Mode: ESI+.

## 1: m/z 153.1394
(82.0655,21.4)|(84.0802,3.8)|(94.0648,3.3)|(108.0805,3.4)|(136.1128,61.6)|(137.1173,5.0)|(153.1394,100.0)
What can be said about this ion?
Ion formula C9H17N2+; adduct and structure open. tR 165 s.
Peaks:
- 153.1394 = C9H17N2+ precursor
- 136.1128 = C9H14N+ (loss of NH3)
- 108.0805 = C7H10N+ (loss of C2H7N)
- 94.0648 = C6H8N+ (loss of C3H9N)
- 84.0802 = C5H10N+ (loss of C4H7N)
- 82.0655 = C5H8N+ (loss of C4H9N)

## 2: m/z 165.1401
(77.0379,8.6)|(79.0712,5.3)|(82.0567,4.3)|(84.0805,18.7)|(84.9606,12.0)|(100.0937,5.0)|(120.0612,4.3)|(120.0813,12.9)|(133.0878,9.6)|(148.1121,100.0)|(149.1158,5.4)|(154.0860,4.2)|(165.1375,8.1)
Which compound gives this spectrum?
Ion formula C10H17N2+; adduct and structure open. tR 149 s.
Candidates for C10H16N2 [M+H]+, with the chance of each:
- 2-(1-methylpyrrol-2-yl)piperidine, Cn1cccc1C1CCCCN1 (0.14)
- other (0.86)
Peaks:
- 165.1375 = C10H17N2+ precursor
- 148.1121 = C10H14N+ (loss of NH3)
- 120.0813 = C8H10N+ (loss of C2H7N)
- 84.0805 = C5H10N+ (loss of C5H7N)
- 77.0379 = C6H5+ (loss of C4H12N2)

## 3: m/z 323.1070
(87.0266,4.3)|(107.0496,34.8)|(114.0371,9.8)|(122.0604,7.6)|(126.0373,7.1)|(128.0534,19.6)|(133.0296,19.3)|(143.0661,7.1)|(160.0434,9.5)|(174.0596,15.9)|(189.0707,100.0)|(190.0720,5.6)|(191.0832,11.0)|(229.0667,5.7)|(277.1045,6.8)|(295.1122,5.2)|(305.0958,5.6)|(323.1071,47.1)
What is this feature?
Ion C15H19N2O4S+, likely [M+H]+ of C15H18N2O4S; structure open. tR 155 s.
Peaks:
- 323.1071 = C15H19N2O4S+ precursor
- 305.0958 = C15H17N2O3S+ (loss of H2O)
- 295.1122 = C14H19N2O3S+ (loss of CO)
- 191.0832 = C10H11N2O2+ (loss of C5H8O2S)
- 189.0707 = C7H13N2O2S+ (loss of C8H6O2)
- 174.0596 = C7H12NO2S+ (loss of C8H7NO2)
- 160.0434 = C6H10NO2S+ (loss of C9H9NO2)
- 133.0296 = C8H5O2+ (loss of C7H14N2O2S)
- 128.0534 = C6H10NS+ (loss of C9H9NO4)
- 126.0373 = C6H8NS+ (loss of C9H11NO4)
- 122.0604 = C7H8NO+
- 114.0371 = C5H8NS+
- 107.0496 = C7H7O+
- 87.0266 = C4H7S+

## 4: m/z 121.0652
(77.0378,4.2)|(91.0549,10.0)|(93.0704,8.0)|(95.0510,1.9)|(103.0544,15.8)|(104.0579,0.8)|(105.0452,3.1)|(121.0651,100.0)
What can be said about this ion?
Ion formula C8H9O+; adduct and structure open. tR 31 s.
Peaks:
- 121.0651 = C8H9O+ precursor
- 103.0544 = C8H7+ (loss of H2O)
- 93.0704 = C7H9+ (loss of CO)
- 91.0549 = C7H7+ (loss of CH2O)

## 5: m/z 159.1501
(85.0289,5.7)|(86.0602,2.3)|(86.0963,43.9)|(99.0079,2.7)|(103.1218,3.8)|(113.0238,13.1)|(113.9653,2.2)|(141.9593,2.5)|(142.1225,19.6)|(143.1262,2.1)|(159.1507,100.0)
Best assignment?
Ion C8H19N2O+, likely [M+H]+ of C8H18N2O; structure open. tR 35 s.
Candidates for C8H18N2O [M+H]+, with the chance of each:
- C3:0 Cadaverine, CCC(=O)NCCCCCN (0.09)
- CC(=O)CNCCCCCN (in silico) (0.04)
- other (0.87)
Peaks:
- 159.1507 = C8H19N2O+ precursor
- 142.1225 = C8H16NO+ (loss of NH3)
- 86.0963 = C5H12N+ (loss of C3H7NO)
- 86.0602 = C4H8NO+ (loss of C4H11N)

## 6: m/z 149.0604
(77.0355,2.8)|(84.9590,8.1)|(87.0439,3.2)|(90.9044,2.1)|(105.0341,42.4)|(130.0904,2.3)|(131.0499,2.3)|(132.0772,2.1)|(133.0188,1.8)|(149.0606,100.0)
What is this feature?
Ion formula C9H9O2+; adduct and structure open. Possibly formed in the source. tR 143 s.
Peaks:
- 149.0606 = C9H9O2+ precursor
- 131.0499 = C9H7O+ (loss of H2O)
- 105.0341 = C7H5O+ (loss of C2H4O)

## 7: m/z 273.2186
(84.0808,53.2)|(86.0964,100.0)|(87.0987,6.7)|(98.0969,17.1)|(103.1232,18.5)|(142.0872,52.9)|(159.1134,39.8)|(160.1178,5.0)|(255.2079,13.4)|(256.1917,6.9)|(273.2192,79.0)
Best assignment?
Ion C14H29N2O3+, likely [M+H]+ of C14H28N2O3; structure open. tR 160 s.
Peaks:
- 273.2192 = C14H29N2O3+ precursor
- 256.1917 = C14H26NO3+ (loss of NH3)
- 255.2079 = C14H27N2O2+ (loss of H2O)
- 159.1134 = C7H15N2O2+ (loss of C7H14O)
- 142.0872 = C7H12NO2+ (loss of C7H17NO)
- 103.1232 = C5H15N2+ (loss of C9H14O3)
- 98.0969 = C6H12N+ (loss of C8H17NO3)
- 86.0964 = C5H12N+ (loss of C9H17NO3)
- 84.0808 = C5H10N+ (loss of C9H19NO3)

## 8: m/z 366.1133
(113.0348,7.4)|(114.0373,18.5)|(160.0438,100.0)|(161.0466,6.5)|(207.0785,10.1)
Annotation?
Level 3: related to the [M+H]+ ion of Phenethicillin, CC(Oc1ccccc1)C(=O)NC1C(=O)N2C1SC(C)(C)C2C(=O)O, with +N -CH (+0.9952 Da). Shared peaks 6, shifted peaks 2. Formula C16H19N3O5S, [M+H]+. The scaffold is a hypothesis. tR 168 s.
Peaks:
- 160.0438 = C6H10NO2S+
- 114.0373 = C5H8NS+
- 113.0348 = C4H5N2O2+

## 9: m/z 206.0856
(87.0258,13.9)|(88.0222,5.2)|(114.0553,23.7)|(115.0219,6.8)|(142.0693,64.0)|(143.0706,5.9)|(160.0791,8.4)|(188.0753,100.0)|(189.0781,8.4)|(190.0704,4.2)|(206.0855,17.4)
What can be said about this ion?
Ion C8H16NO3S+, likely [M+H]+ of C8H15NO3S; structure open. tR 157 s.
Peaks:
- 206.0855 = C8H16NO3S+ precursor
- 188.0753 = C8H14NO2S+ (loss of H2O)
- 160.0791 = C7H14NOS+ (loss of CH2O2)
- 142.0693 = C7H12NS+ (loss of CH2O2 + H2O)
- 115.0219 = C5H7OS+ (loss of C3H9NO2)
- 114.0553 = C5H8NO2+ (loss of C3H8OS)
- 88.0222 = C3H6NS+ (loss of C5H10O3)
- 87.0258 = C4H7S+ (loss of C4H9NO3)

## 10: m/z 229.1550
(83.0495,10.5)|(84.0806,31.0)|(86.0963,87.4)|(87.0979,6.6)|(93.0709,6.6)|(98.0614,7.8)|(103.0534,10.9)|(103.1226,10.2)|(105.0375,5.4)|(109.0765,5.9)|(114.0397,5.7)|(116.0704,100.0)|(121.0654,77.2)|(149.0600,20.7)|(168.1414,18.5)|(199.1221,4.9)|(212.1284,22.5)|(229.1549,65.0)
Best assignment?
Ion C11H21N2O3+, likely [M+H]+ of C11H20N2O3; structure open. tR 155 s.
Peaks:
- 229.1549 = C11H21N2O3+ precursor
- 212.1284 = C11H18NO3+ (loss of NH3)
- 121.0654 = C8H9O+ (loss of C3H12N2O2)
- 116.0704 = C5H10NO2+ (loss of C6H11NO)
- 109.0765 = C6H9N2+ (loss of C5H12O3)
- 103.1226 = C5H15N2+ (loss of C6H6O3)
- 93.0709 = C7H9+ (loss of C4H12N2O3)
- 86.0963 = C5H12N+ (loss of C6H9NO3)
- 84.0806 = C5H10N+ (loss of C6H11NO3)
- 83.0495 = C5H7O+ (loss of C6H14N2O2)

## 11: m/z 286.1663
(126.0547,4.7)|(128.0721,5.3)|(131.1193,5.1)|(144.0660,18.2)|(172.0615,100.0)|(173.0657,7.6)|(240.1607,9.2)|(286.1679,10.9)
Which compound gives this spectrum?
Ion C14H24NO5+, likely [M+H]+ of C14H23NO5; structure open. tR 171 s.
Peaks:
- 240.1607 = C13H22NO3+ (loss of CH2O2)
- 172.0615 = C7H10NO4+ (loss of C7H14O)
- 144.0660 = C6H10NO3+ (loss of C8H14O2)
- 126.0547 = C6H8NO2+ (loss of C8H16O3)

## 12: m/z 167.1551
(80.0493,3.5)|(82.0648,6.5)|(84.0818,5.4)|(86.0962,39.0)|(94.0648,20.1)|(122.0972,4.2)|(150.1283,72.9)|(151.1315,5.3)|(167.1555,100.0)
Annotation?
Ion formula C10H19N2+; adduct and structure open. tR 169 s.
Peaks:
- 167.1555 = C10H19N2+ precursor
- 150.1283 = C10H16N+ (loss of NH3)
- 122.0972 = C8H12N+ (loss of C2H7N)
- 94.0648 = C6H8N+ (loss of C4H11N)
- 86.0962 = C5H12N+ (loss of C5H7N)
- 84.0818 = C5H10N+ (loss of C5H9N)
- 82.0648 = C5H8N+ (loss of C5H11N)
- 80.0493 = C5H6N+ (loss of C5H13N)

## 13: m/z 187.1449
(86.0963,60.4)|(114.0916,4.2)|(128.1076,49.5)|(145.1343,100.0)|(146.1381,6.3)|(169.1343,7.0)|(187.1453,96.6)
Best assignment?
N-(5-acetamidopentyl)acetamide, C9H18N2O2, [M+H]+, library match (level 2). SMILES CC(=O)NCCCCCNC(C)=O. tR 156 s.
Peaks:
- 187.1453 = C9H19N2O2+ precursor
- 169.1343 = C9H17N2O+ (loss of H2O)
- 145.1343 = C7H17N2O+ (loss of C2H2O)
- 128.1076 = C7H14NO+ (*CCCCCNC(C)=O)
- 114.0916 = C6H12NO+ (*CCCCNC(C)=O)
- 86.0963 = C5H12N+ (loss of C4H7NO2)

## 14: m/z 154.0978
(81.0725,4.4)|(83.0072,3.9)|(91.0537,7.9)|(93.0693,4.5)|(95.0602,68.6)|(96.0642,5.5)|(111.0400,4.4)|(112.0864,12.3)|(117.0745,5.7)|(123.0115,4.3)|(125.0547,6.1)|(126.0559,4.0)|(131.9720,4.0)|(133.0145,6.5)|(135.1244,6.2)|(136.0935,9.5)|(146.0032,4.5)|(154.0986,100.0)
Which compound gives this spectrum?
Ion C7H12N3O+, likely [M+H]+ of C7H11N3O; structure open. tR 149 s.
Candidates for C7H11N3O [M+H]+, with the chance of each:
- N-Acetylhistamine, CC(=O)NCCc1c[nH]cn1 (0.39)
- other (0.61)
Peaks:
- 154.0986 = C7H12N3O+ precursor
- 112.0864 = C5H10N3+ (loss of C2H2O)
- 95.0602 = C5H7N2+ (loss of C2H5NO)

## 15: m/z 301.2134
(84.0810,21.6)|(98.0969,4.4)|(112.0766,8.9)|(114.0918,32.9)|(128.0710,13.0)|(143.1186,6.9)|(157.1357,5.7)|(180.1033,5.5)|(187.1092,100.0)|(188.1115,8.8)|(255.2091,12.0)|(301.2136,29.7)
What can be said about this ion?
Ion formula C15H29N2O4+; adduct and structure open. Likely class: Carboxylic acids and derivatives. tR 170 s.
Peaks:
- 301.2136 = C15H29N2O4+ precursor
- 187.1092 = C8H15N2O3+ (loss of C7H14O)
- 143.1186 = C7H15N2O+ (loss of C8H14O3)
- 128.0710 = C6H10NO2+ (loss of C9H19NO2)
- 114.0918 = C6H12NO+ (loss of C9H17NO3)
- 112.0766 = C6H10NO+ (loss of C9H19NO3)
- 98.0969 = C6H12N+
- 84.0810 = C5H10N+

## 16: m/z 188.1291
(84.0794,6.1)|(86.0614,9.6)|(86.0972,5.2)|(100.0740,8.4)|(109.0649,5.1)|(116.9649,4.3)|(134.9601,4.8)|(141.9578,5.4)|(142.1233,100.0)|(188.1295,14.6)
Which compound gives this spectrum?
Ion C9H18NO3+, likely [M+H]+ of C9H17NO3; structure open. tR 43 s.
Peaks:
- 188.1295 = C9H18NO3+ precursor
- 142.1233 = C8H16NO+ (loss of CH2O2)
- 109.0649 = C7H9O+ (loss of C2H9NO2)
- 86.0972 = C5H12N+ (loss of C4H6O3)

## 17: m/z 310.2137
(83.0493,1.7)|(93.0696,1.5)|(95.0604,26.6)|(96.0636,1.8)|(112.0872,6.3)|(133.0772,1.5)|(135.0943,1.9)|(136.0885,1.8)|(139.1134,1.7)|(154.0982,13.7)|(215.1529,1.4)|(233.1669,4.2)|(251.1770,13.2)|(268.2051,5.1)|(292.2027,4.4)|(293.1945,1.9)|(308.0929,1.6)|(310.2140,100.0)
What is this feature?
Ion C16H28N3O3+, likely [M+H]+ of C16H27N3O3; structure open. tR 170 s.
Peaks:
- 310.2140 = C16H28N3O3+ precursor
- 292.2027 = C16H26N3O2+ (loss of H2O)
- 251.1770 = C14H23N2O2+ (loss of C2H5NO)
- 233.1669 = C14H21N2O+ (loss of C2H7NO2)
- 154.0982 = C7H12N3O+ (loss of C9H16O2)
- 133.0772 = C8H9N2+ (loss of C8H19NO3)
- 112.0872 = C5H10N3+ (loss of C11H18O3)
- 95.0604 = C5H7N2+
- 93.0696 = C7H9+
- 83.0493 = C5H7O+

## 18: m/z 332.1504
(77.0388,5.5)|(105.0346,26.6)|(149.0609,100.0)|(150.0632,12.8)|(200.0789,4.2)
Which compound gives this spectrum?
Ion formula C18H22NO5+; adduct and structure open. tR 53 s.
Peaks:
- 149.0609 = C9H9O2+ (loss of C9H13NO3)
- 105.0346 = C7H5O+
- 77.0388 = C6H5+

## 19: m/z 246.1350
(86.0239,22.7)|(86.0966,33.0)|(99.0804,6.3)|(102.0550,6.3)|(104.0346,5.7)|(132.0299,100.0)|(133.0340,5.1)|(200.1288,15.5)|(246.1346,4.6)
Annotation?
Ion C11H20NO5+, likely [M+H]+ of C11H19NO5; structure open. tR 165 s.
Candidates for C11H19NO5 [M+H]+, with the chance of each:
- CCCCCC(=O)CC(NCC(=O)O)C(=O)O (in silico) (0.20)
- other (0.80)
Peaks:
- 246.1346 = C11H20NO5+ precursor
- 200.1288 = C10H18NO3+ (loss of CH2O2)
- 132.0299 = C4H6NO4+ (loss of C7H14O)
- 104.0346 = C3H6NO3+ (loss of C8H14O2)
- 102.0550 = C4H8NO2+ (loss of C7H12O3)
- 99.0804 = C6H11O+ (loss of C5H9NO4)
- 86.0966 = C5H12N+ (loss of C6H8O5)
- 86.0239 = C3H4NO2+ (loss of C8H16O3)

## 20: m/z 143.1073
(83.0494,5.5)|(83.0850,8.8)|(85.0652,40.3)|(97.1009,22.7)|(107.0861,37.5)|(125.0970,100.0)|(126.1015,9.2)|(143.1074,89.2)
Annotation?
Ion C8H15O2+, likely [M+H]+ of C8H14O2; structure open. tR 158 s.
Peaks:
- 143.1074 = C8H15O2+ precursor
- 125.0970 = C8H13O+ (loss of H2O)
- 107.0861 = C8H11+ (loss of 2 H2O)
- 97.1009 = C7H13+ (loss of CH2O2)
- 85.0652 = C5H9O+ (loss of C3H6O)
- 83.0850 = C6H11+ (loss of C2H4O2)
- 83.0494 = C5H7O+ (loss of C3H8O)

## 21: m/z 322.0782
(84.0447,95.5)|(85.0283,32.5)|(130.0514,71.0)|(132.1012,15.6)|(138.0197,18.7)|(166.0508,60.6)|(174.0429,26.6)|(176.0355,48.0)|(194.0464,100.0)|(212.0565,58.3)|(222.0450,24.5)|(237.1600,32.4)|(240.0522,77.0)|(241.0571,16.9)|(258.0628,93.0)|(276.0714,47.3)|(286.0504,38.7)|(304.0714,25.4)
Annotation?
Ion C11H16NO10+, likely [M+H]+ of C11H15NO10; structure open. Likely class: Carboxylic acids and derivatives. tR 36 s.
Candidates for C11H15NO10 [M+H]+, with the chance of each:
- O=C(O)CCC(NC(=O)CC(O)(CC(=O)O)C(=O)O)C(=O)O (0.37)
- O=C(O)CCC(NC(=O)C(O)(CC(=O)O)CC(=O)O)C(=O)O (0.11)
- NC(CCC(=O)O)C(=O)OC(CC(=O)O)(CC(=O)O)C(=O)O (0.06)
- other (0.46)
Peaks:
- 276.0714 = C10H14NO8+ (loss of CH2O2)
- 258.0628 = C10H12NO7+ (loss of CH2O2 + H2O)
- 240.0522 = C10H10NO6+ (loss of CH6O4)
- 212.0565 = C9H10NO5+ (loss of C2H6O5)
- 194.0464 = C9H8NO4+ (loss of C2H8O6)
- 176.0355 = C9H6NO3+ (loss of C2H10O7)
- 166.0508 = C8H8NO3+ (loss of C3H8O7)
- 138.0197 = C6H4NO3+ (loss of C5H12O7)
- 85.0283 = C4H5O2+
- 84.0447 = C4H6NO+

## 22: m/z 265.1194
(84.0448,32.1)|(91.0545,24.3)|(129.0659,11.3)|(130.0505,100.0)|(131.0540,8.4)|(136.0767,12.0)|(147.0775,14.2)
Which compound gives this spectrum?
Neutral formula C13H16N2O4 ([M+H]+); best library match Phenylacetylglutamine, SMILES NC(=O)CCC(NC(=O)Cc1ccccc1)C(=O)O. tR 165 s.
Peaks:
- 147.0775 = C5H11N2O3+ (*NC(CCC(N)=O)C(=O)O)
- 136.0767 = C8H10NO+ (*NC(=O)Cc1ccccc1)
- 130.0505 = C5H8NO3+ (*C(CCC(N)=O)C(=O)O)
- 129.0659 = C5H9N2O2+ (loss of C8H8O2)
- 91.0545 = C7H7+ benzyl/tropylium
- 84.0448 = C4H6NO+ (loss of C9H11NO3)

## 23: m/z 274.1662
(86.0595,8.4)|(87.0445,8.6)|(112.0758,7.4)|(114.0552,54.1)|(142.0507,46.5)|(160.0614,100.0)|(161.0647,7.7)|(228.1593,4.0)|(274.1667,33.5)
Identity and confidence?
Ion C13H24NO5+, likely [M+H]+ of C13H23NO5; structure open. tR 170 s.
Candidates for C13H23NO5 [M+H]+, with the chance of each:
- CCCCCC(=O)CC(NCCCC(=O)O)C(=O)O (in silico) (0.21)
- other (0.79)
Peaks:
- 274.1667 = C13H24NO5+ precursor
- 228.1593 = C12H22NO3+ (loss of CH2O2)
- 160.0614 = C6H10NO4+ (loss of C7H14O)
- 142.0507 = C6H8NO3+ (loss of C7H16O2)
- 114.0552 = C5H8NO2+ (loss of C8H16O3)
- 112.0758 = C6H10NO+ (loss of C7H14O4)
- 87.0445 = C4H7O2+ (loss of C9H17NO3)
- 86.0595 = C4H8NO+ (loss of C9H16O4)

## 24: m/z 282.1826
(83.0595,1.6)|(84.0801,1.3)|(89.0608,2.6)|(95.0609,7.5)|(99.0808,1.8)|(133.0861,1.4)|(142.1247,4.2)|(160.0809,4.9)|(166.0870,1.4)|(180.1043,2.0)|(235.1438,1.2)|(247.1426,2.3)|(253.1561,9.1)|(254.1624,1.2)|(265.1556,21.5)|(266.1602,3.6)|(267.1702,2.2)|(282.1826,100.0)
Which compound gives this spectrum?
Ion formula C14H24N3O3+; adduct and structure open. tR 162 s.
Candidates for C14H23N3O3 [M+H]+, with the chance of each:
- O=C(O)CCCCCCCC(=O)NCCc1cnc[nH]1 (in silico) (0.12)
- 3-(1H-imidazol-5-yl)-2-(octanoylamino)propanoic acid, CCCCCCCC(=O)NC(Cc1cnc[nH]1)C(=O)O (0.06)
- His-C8:0, CCCCCCCC(=O)NC(Cc1ncc[nH]1)C(=O)O (0.05)
- other (0.77)
Peaks:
- 282.1826 = C14H24N3O3+ precursor
- 265.1556 = C14H21N2O3+ (loss of NH3)
- 253.1561 = C13H21N2O3+ (loss of CH3N)
- 235.1438 = C13H19N2O2+ (loss of CH5NO)
- 166.0870 = C9H12NO2+ (loss of C5H12N2O)
- 99.0808 = C6H11O+ (loss of C8H13N3O2)
- 95.0609 = C5H7N2+ (loss of C9H17NO3)
- 84.0801 = C5H10N+ (loss of C9H14N2O3)

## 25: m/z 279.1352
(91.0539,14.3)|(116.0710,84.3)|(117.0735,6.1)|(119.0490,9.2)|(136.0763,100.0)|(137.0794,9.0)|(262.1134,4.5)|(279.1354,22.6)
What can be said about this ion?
C14H18N2O4, seen as [M+H]+. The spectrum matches tyrosyl-proline, NC(Cc1ccc(O)cc1)C(=O)N1CCCC1C(=O)O (MSI level 2). tR 154 s.
Peaks:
- 279.1354 = C14H19N2O4+ precursor
- 136.0763 = C8H10NO+ tyrosine immonium
- 119.0490 = C8H7O+ (loss of C6H12N2O3)
- 116.0710 = C5H10NO2+ (*N1CCCC1C(=O)O)
- 91.0539 = C7H7+ benzyl/tropylium

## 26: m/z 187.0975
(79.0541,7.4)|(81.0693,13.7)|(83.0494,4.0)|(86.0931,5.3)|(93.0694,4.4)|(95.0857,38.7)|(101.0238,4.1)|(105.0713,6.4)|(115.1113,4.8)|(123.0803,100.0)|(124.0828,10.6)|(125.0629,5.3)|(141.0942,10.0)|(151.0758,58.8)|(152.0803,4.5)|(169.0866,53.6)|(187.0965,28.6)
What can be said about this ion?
Ion C9H15O4+, likely [M+H]+ of C9H14O4; structure open. tR 168 s.
Peaks:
- 187.0965 = C9H15O4+ precursor
- 169.0866 = C9H13O3+ (loss of H2O)
- 151.0758 = C9H11O2+ (loss of 2 H2O)
- 123.0803 = C8H11O+ (loss of CH2O2 + H2O)
- 115.1113 = C7H15O+ (loss of C2O3)
- 101.0238 = C4H5O3+ (loss of C5H10O)
- 95.0857 = C7H11+ (loss of C2H4O4)
- 93.0694 = C7H9+ (loss of C2H6O4)
- 83.0494 = C5H7O+ (loss of C4H8O3)
- 81.0693 = C6H9+ (loss of C3H6O4)
- 79.0541 = C6H7+ (loss of C3H8O4)

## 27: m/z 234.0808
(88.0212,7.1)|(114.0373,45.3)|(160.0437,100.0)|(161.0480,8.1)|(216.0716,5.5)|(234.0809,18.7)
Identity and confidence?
Ion C9H16NO4S+, likely [M+H]+ of C9H15NO4S; structure open. tR 167 s.
Candidates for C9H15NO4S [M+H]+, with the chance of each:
- CC(C(=O)O)C1NC(C(=O)O)C(C)(C)S1 (in silico) (0.22)
- other (0.78)
Peaks:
- 234.0809 = C9H16NO4S+ precursor
- 160.0437 = C6H10NO2S+ (loss of C3H6O2)
- 114.0373 = C5H8NS+ (loss of C4H8O4)
- 88.0212 = C3H6NS+ (loss of C6H10O4)

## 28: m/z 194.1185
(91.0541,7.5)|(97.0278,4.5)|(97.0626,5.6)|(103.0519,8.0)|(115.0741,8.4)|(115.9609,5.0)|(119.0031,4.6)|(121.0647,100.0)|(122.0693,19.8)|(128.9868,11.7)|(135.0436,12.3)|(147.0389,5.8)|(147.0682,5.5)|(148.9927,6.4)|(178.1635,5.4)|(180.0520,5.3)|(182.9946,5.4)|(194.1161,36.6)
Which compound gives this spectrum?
Ion formula C11H16NO2+; adduct and structure open. tR 49 s.
Peaks:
- 194.1161 = C11H16NO2+ precursor
- 135.0436 = C8H7O2+ (loss of C3H9N)
- 121.0647 = C8H9O+ (loss of C3H7NO)
- 97.0278 = C5H5O2+ (loss of C6H11N)
- 91.0541 = C7H7+ (loss of C4H9NO2)

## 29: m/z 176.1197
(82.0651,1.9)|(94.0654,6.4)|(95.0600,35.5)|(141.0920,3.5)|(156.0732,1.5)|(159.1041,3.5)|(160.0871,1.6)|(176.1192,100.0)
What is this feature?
Ion C10H14N3+, likely [M+H]+ of C10H13N3; structure open. tR 163 s.
Peaks:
- 176.1192 = C10H14N3+ precursor
- 160.0871 = C9H10N3+ (loss of CH4)
- 95.0600 = C5H7N2+ (loss of C5H7N)
- 94.0654 = C6H8N+ (loss of C4H6N2)
- 82.0651 = C5H8N+ (loss of C5H6N2)

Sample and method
Organism or sample type: Homo sapiens
MS platform: maXis
Sample: treatment: antibiotic use: <1 week; extract: 90% ethanol; clinical group: rotavirus vaccine non-responder; cesarean delivery: No; material: stool
Study: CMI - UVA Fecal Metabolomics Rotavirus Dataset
Keywords: CMI, GNPS, Fecal, Metabolomics
MassIVE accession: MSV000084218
